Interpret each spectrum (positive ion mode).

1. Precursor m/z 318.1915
pk 99.0440 100 C5H7O2+
pk 157.0861 44 C8H13O3+
pk 97.0647 41 C6H9O+
pk 115.0754 35 C6H11O2+
pk 101.0596 12 C5H9O2+
pk 109.0648 7 C7H9O+
pk 95.0853 7 C7H11+
pk 113.0595 6 C6H9O2+
pk 133.0866 5 C6H13O3+
pk 141.0913 5 C8H13O2+
pk 169.0866 5 C9H13O3+
pk 125.0598 5 C7H9O2+
pk 123.0805 5 C8H11O+
pk 203.0930 4
pk 127.0753 4
pk 165.0900 3
pk 93.0700 3
pk 189.1893 3
pk 137.0952 3
pk 155.0704 3
pk 145.0503 3
pk 225.1130 3
pk 111.1268 2
Assignment: Ion C15H28NO6+, likely [M+NH4]+ of C15H24O6; structure open. RT = 2.1 min

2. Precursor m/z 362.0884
pk 362.0887 100 C12H21NNaO8S+ precursor
pk 265.1051 61 C12H18NaO5+ (loss of H3NO3S)
pk 207.0632 31 C9H12NaO4+
pk 113.0598 5 C6H9O2+
pk 282.1324 3 C12H21NNaO5+ (loss of SO3)
pk 185.0812 2 C9H13O4+
pk 127.0392 2
Assignment: [M+Na]+, C12H21NO8S, CC1(C)OC2COC3(COS(N)(=O)=O)OC(C)(C)OC3C2O1, topiramate [level 2] Regioisomers cannot be ruled out by MS2. Belongs to Organoheterocyclic compounds / Dioxolopyrans. RT = 3.0 min

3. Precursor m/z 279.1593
pk 149.0237 100 C8H5O3+
pk 279.1577 14 C16H23O4+ precursor
pk 137.0963 3
pk 123.0804 2
Assignment: Ion C16H23O4+, likely [M+H]+ of C16H22O4; structure open. Likely class: Benzene and substituted derivatives. RT = 9.5 min.
Ranked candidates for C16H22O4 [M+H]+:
- Dibutyl phthalate, CCCCOC(=O)c1ccccc1C(=O)OCCCC 0.30
- Octyl hydrogen phthalate, CCCCCCCCOC(=O)c1ccccc1C(=O)O 0.05
- Diisobutyl phthalate, CC(C)COC(=O)c1ccccc1C(=O)OCC(C)C 0.05
- something else 0.60

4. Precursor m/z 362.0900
pk 362.0885 100 C12H21NNaO8S+ precursor
pk 265.1050 36 C12H18NaO5+ (loss of H3NO3S)
pk 207.0631 19 C9H12NaO4+
pk 282.1317 2 C12H21NNaO5+ (loss of SO3)
pk 113.0597 2 C6H9O2+
pk 185.0810 2 C9H13O4+
pk 99.0441 1
Assignment: [M+Na]+, C12H21NO8S, CC1(C)OC2COC3(COS(N)(=O)=O)OC(C)(C)OC3C2O1, topiramate [level 2] A positional isomer or stereoisomer could give the same spectrum. RT = 3.2 min

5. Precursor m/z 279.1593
pk 149.0235 100 C8H5O3+
pk 279.1563 14 C16H23O4+ precursor
pk 121.1015 3
pk 123.0802 2
Assignment: Ion C16H23O4+, likely [M+H]+ of C16H22O4; structure open. Likely class: Benzene and substituted derivatives. RT = 8.6 min.
Ranked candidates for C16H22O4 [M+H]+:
- Dibutyl phthalate, CCCCOC(=O)c1ccccc1C(=O)OCCCC 0.30
- Octyl hydrogen phthalate, CCCCCCCCOC(=O)c1ccccc1C(=O)O 0.05
- Diisobutyl phthalate, CC(C)COC(=O)c1ccccc1C(=O)OCC(C)C 0.05
- something else 0.60

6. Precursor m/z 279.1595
pk 149.0236 100 C8H5O3+
pk 279.1574 10 C16H23O4+ precursor
pk 247.2066 5
pk 229.1958 5
pk 137.0964 3
pk 137.1332 2
Assignment: Ion C16H23O4+, likely [M+H]+ of C16H22O4; structure open. Likely class: Benzene and substituted derivatives. RT = 6.9 min.
Ranked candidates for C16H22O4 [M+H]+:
- Dibutyl phthalate, CCCCOC(=O)c1ccccc1C(=O)OCCCC 0.22
- Diisobutyl phthalate, CC(C)COC(=O)c1ccccc1C(=O)OCC(C)C 0.06
- Octyl hydrogen phthalate, CCCCCCCCOC(=O)c1ccccc1C(=O)O 0.05
- something else 0.67

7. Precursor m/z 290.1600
pk 169.0861 100 C9H13O3+
pk 227.1279 40 C12H19O4+ (loss of CH5NO2)
pk 127.0755 27 C7H11O2+
pk 185.1174 19 C10H17O3+
pk 273.1332 19 C13H21O6+ (loss of NH3)
pk 167.1069 17 C10H15O2+
pk 237.1124 8 C13H17O4+ (loss of 2 H2O + NH3)
pk 101.0596 8 C5H9O2+
pk 267.9897 7
pk 255.1224 7 C13H19O5+ (loss of H2O + NH3)
pk 139.1113 6 C9H15O+
pk 266.9922 5
pk 111.0436 4 C6H7O2+
pk 109.0649 4 C7H9O+
pk 277.9833 4
pk 219.1017 3
pk 209.1176 2
pk 123.0804 2
pk 157.1236 2
pk 248.1522 2
pk 128.9533 2
Assignment: Composition C13H24NO6+; not identified further. RT = 2.0 min

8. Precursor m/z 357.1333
pk 264.0542 100 C9H14NO6S+ (loss of C3H11NO2)
pk 184.0972 52 C9H14NO3+
pk 185.0810 23 C9H13O4+
pk 127.0392 21 C6H7O3+
pk 224.0227 19 C6H10NO6S+
pk 193.0950 16
pk 167.0705 11 C9H11O3+
pk 282.0641 7 C9H16NO7S+ (loss of C3H9NO)
pk 206.0123 6
pk 188.9866 3
pk 124.0754 3
pk 99.0436 3 C5H7O2+
pk 322.0952 3 C12H20NO7S+ (loss of H2O + NH3)
pk 97.0282 2
pk 125.0601 2
pk 126.0549 2
pk 204.0337 2
pk 215.0767 2
Assignment: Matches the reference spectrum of topiramate. Formula C12H21NO8S, ion [M+NH4]+, structure CC1(C)OC2COC3(COS(N)(=O)=O)OC(C)(C)OC3C2O1. No standard was run, so an isomer is possible. RT = 2.7 min

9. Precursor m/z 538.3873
pk 184.0736 100 C5H15NO4P+
pk 104.1070 47 C5H14NO+
pk 538.3879 26 C27H57NO7P+ precursor
pk 520.3767 12 C27H55NO6P+ (loss of H2O)
pk 355.3214 3
pk 258.1105 3
Assignment: Fragments are those of a lysophosphatidylcholine. Mass fits LPC 19:0, C27H56NO7P, as [M+H]+. The spectrum gives chain length, not branching or attachment site. RT = 10.0 min

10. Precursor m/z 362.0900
pk 362.0887 100 C12H21NNaO8S+ precursor
pk 265.1051 35 C12H18NaO5+ (loss of H3NO3S)
pk 207.0632 18 C9H12NaO4+
pk 282.1317 2 C12H21NNaO5+ (loss of SO3)
pk 113.0598 2 C6H9O2+
pk 185.0811 1 C9H13O4+
pk 99.0440 1
Assignment: topiramate, C12H21NO8S, [M+Na]+, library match (level 2). SMILES C(OS(N)(=O)=O)C12OCC3OC(C)(C)OC3C1OC(C)(C)O2 No standard was run, so an isomer is possible. Class: Organoheterocyclic compounds / Dioxolopyrans. RT = 2.6 min

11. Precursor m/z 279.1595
pk 279.1581 100 C16H23O4+ precursor
pk 149.0235 65 C8H5O3+
pk 123.0805 20 C8H11O+
pk 137.0965 18 C9H13O+
pk 261.1483 14 C16H21O3+ (loss of H2O)
pk 243.1376 11 C16H19O2+ (loss of 2 H2O)
pk 191.1055 11
pk 261.2199 10
pk 233.1156 10
pk 261.1838 10
pk 121.1013 9 C9H13+
pk 151.1124 9 C10H15O+
pk 219.1386 9 C14H19O2+ (loss of C2H4O2)
pk 221.1160 8
pk 233.1542 8 C15H21O2+ (loss of CH2O2)
pk 219.1023 8 C13H15O3+ (loss of C3H8O)
pk 191.1433 7 C13H19O+ (loss of C3H4O3)
pk 139.1129 7 C9H15O+
pk 109.1013 7 C8H13+
pk 173.1320 6 C13H17+
pk 261.1122 6
pk 111.0441 6 C6H7O2+
pk 135.0803 6 C9H11O+
pk 163.1106 6
pk 215.1434 5 C15H19O+ (loss of CH2O2 + H2O)
pk 125.0598 5 C7H9O2+
pk 220.9714 5
pk 123.1169 5 C9H15+
Assignment: Ion C16H23O4+, likely [M+H]+ of C16H22O4; structure open. Likely class: Benzene and substituted derivatives. RT = 2.0 min.
Ranked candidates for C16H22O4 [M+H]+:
- Dibutyl phthalate, CCCCOC(=O)c1ccccc1C(=O)OCCCC 0.30
- Diisobutyl phthalate, CC(C)COC(=O)c1ccccc1C(=O)OCC(C)C 0.07
- MEHP, CCCCC(CC)COC(=O)c1ccccc1C(=O)O 0.06
- Octyl hydrogen phthalate, CCCCCCCCOC(=O)c1ccccc1C(=O)O 0.05
- something else 0.52

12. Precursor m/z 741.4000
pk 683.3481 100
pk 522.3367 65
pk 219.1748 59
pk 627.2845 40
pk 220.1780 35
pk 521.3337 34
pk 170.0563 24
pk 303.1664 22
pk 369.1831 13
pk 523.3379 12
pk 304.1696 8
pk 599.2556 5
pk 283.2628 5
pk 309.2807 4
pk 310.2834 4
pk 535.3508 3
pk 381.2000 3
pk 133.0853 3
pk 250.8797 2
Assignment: No confident match or formula. RT = 8.5 min

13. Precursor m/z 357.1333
pk 264.0543 100 C9H14NO6S+ (loss of C3H11NO2)
pk 184.0973 49 C9H14NO3+
pk 119.0606 38
pk 238.0306 36
pk 321.1092 25
pk 185.0809 24 C9H13O4+
pk 127.0392 22 C6H7O3+
pk 224.0228 22 C6H10NO6S+
pk 167.0706 13 C9H11O3+
pk 120.0641 11
pk 323.1157 10
pk 206.0128 8
pk 237.0374 8
pk 282.0649 7 C9H16NO7S+ (loss of C3H9NO)
pk 139.0028 6
pk 204.0646 5
pk 209.0791 5
pk 322.1165 5
pk 130.0500 5
pk 157.0134 4
pk 320.1000 4
pk 269.1359 3
pk 239.0337 3
pk 101.0594 3
pk 123.0413 3
pk 205.0726 3
pk 211.0597 3
pk 283.1131 3
Assignment: Formula C12H21NO8S, ion [M+NH4]+. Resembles topiramate (CC1(C)OC2COC3(COS(N)(=O)=O)OC(C)(C)OC3C2O1) but not peak for peak; possibly an isomer. Class: Organoheterocyclic compounds / Dioxolopyrans. RT = 3.4 min

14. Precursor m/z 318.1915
pk 99.0439 100 C5H7O2+
pk 157.0863 37 C8H13O3+
pk 113.0597 36 C6H9O2+
pk 115.0755 36 C6H11O2+
pk 97.0647 34 C6H9O+
pk 101.0595 12 C5H9O2+
pk 169.0868 6 C9H13O3+
pk 109.0657 6 C7H9O+
pk 291.1087 6
pk 301.1270 5
pk 145.0498 5 C6H9O4+
pk 137.0958 5 C9H13O+
pk 125.0586 5
pk 136.8753 5
pk 163.0473 5
pk 178.9169 5
pk 90.0178 4
pk 244.0121 4
pk 216.0198 4
Assignment: Ion C15H28NO6+, likely [M+NH4]+ of C15H24O6; structure open. RT = 3.7 min

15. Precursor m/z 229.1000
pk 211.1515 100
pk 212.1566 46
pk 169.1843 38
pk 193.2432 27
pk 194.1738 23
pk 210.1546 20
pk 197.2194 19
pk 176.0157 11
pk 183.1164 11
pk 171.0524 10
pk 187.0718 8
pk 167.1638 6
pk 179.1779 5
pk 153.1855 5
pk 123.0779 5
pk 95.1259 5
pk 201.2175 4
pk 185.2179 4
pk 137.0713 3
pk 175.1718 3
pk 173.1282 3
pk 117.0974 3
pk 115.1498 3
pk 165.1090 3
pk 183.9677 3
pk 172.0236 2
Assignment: Unknown. RT = 3.3 min

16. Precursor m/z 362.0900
pk 362.0887 100 C12H21NNaO8S+ precursor
pk 265.1051 36 C12H18NaO5+ (loss of H3NO3S)
pk 207.0632 18 C9H12NaO4+
pk 113.0599 3 C6H9O2+
pk 282.1320 2 C12H21NNaO5+ (loss of SO3)
pk 185.0811 1 C9H13O4+
Assignment: Neutral formula C12H21NO8S ([M+Na]+); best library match topiramate, SMILES CC1(C)OC2COC3(COS(N)(=O)=O)OC(C)(C)OC3C2O1. No standard was run, so an isomer is possible. Belongs to Dioxolopyrans. RT = 2.7 min

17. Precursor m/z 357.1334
pk 264.0541 100 C9H14NO6S+ (loss of C3H11NO2)
pk 184.0971 48 C9H14NO3+
pk 185.0811 25 C9H13O4+
pk 224.0227 20 C6H10NO6S+
pk 127.0392 19 C6H7O3+
pk 167.0705 13 C9H11O3+
pk 206.0122 7
pk 282.0652 7 C9H16NO7S+ (loss of C3H9NO)
pk 188.9857 5
pk 322.0957 4 C12H20NO7S+ (loss of H2O + NH3)
pk 124.0761 3
pk 193.0949 2
Assignment: C12H21NO8S, seen as [M+NH4]+. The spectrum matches topiramate, CC1(C)OC2COC3(COS(N)(=O)=O)OC(C)(C)OC3C2O1 (MSI level 2). Regioisomers cannot be ruled out by MS2. (Organoheterocyclic compounds > Dioxolopyrans). RT = 2.8 min

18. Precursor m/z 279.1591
pk 149.0236 100 C8H5O3+
pk 279.1569 13 C16H23O4+ precursor
pk 109.1016 3
pk 136.1714 2
pk 123.0818 2
Assignment: Ion C16H23O4+, likely [M+H]+ of C16H22O4; structure open. RT = 10.0 min.
Ranked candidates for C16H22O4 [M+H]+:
- Dibutyl phthalate, CCCCOC(=O)c1ccccc1C(=O)OCCCC 0.30
- Diisobutyl phthalate, CC(C)COC(=O)c1ccccc1C(=O)OCC(C)C 0.05
- Octyl hydrogen phthalate, CCCCCCCCOC(=O)c1ccccc1C(=O)O 0.05
- something else 0.60

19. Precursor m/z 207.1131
pk 119.0857 100 C9H11+ (piece *C(CC)c1ccccc1)
pk 164.1073 50 C10H14NO+ (loss of HNCO)
pk 91.0541 38 C7H7+ benzyl/tropylium
pk 207.1135 11 C11H15N2O2+ precursor
Assignment: Best structure, with high confidence: Pheneturide, CCC(C(=O)NC(N)=O)c1ccccc1 (C11H14N2O2, [M+H]+). RT = 3.2 min.
Ranked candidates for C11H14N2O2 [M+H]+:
- Pheneturide, CCC(C(=O)NC(N)=O)c1ccccc1 0.91
- N-carbamoyl-2-methyl-3-phenylpropanamide, CC(Cc1ccccc1)C(=O)NC(N)=O 0.03
- something else 0.06

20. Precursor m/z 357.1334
pk 264.0541 100 C9H14NO6S+ (loss of C3H11NO2)
pk 184.0971 49 C9H14NO3+
pk 185.0810 24 C9H13O4+
pk 127.0391 23 C6H7O3+
pk 224.0228 20 C6H10NO6S+
pk 167.0704 12 C9H11O3+
pk 282.0646 8 C9H16NO7S+ (loss of C3H9NO)
pk 206.0123 8
pk 124.0758 4
pk 188.9850 4
pk 322.0948 3 C12H20NO7S+ (loss of H2O + NH3)
pk 126.0549 3
pk 99.0440 3 C5H7O2+
pk 204.0321 2
pk 140.0011 2
Assignment: Putatively topiramate (C12H21NO8S, [M+NH4]+): C12OC(C)(C)OC1(COS(N)(=O)=O)OCC1OC(C)(C)OC12 No standard was run, so an isomer is possible. RT = 3.0 min

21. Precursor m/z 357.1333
pk 264.0542 100 C9H14NO6S+ (loss of C3H11NO2)
pk 184.0972 53 C9H14NO3+
pk 185.0811 26 C9H13O4+
pk 127.0391 22 C6H7O3+
pk 224.0229 20 C6H10NO6S+
pk 167.0704 15 C9H11O3+
pk 206.0120 9
pk 282.0641 7 C9H16NO7S+ (loss of C3H9NO)
pk 297.0612 4
pk 322.0951 3 C12H20NO7S+ (loss of H2O + NH3)
pk 188.9851 3
pk 125.0593 3
pk 149.0597 2
pk 124.0760 2
Assignment: C12H21NO8S, seen as [M+NH4]+. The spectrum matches topiramate, O=S(N)(=O)OCC12OCC3OC(C)(C)OC3C1OC(C)(C)O2 (MSI level 2). No standard was run, so an isomer is possible. RT = 3.1 min

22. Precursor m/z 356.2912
pk 146.0929 100 C5H12N3O2+
pk 356.2921 80 C19H38N3O3+ precursor
pk 104.0708 13 C4H10NO2+
pk 128.0822 6 C5H10N3O+
pk 228.2330 4
Assignment: Ion C19H38N3O3+, likely [M+H]+ of C19H37N3O3; structure open. RT = 8.1 min.
Ranked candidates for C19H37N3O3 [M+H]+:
- CCCCCCCCCCCCCC(=O)NC(=N)N(C)CC(=O)OC (in silico) 0.15
- something else 0.85

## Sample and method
Mass spectrometer: LTQ Velos ETD
Run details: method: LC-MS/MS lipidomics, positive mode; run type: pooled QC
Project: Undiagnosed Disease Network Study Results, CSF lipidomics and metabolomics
